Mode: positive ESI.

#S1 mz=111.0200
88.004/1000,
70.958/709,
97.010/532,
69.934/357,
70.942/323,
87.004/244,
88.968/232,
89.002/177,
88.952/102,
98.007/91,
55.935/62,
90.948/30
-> Not annotated. It comes off at 3.7 min.

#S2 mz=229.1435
109.101/1000 C8H13+ loss of C4H8O4,
67.055/580 C5H7+ loss of C7H14O4,
229.143/284 C12H21O4+ (precursor),
173.118/259 C9H17O3+ loss of C3H4O,
57.034/146 C3H5O+ loss of C9H16O3,
119.086/61 C9H11+ loss of C3H10O4,
155.108/55 C9H15O2+ loss of C3H6O2,
83.086/51 C6H11+ loss of C6H10O4,
95.086/43 C7H11+ loss of C5H10O4,
137.096/40
-> Likely formula C12H20O4 ([M+H]+, ion C12H21O4+). Confidence 0.98. It comes off at 4.1 min.

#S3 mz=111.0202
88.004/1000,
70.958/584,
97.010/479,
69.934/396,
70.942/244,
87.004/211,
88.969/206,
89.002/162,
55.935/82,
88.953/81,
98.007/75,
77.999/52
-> No annotation. It comes off at 4.2 min.

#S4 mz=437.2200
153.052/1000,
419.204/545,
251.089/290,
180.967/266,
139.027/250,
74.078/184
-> Not annotated. It comes off at 4.3 min.

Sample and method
Organism: Mus musculus
Acquired on: Q Exactive
Preparation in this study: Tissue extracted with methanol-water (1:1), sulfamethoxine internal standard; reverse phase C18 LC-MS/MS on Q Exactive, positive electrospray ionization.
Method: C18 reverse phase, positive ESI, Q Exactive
Material: uterus
Extract: methanol-water (1:1)
Sex: female
Project: ABX 3D Mouse Plates 17-21
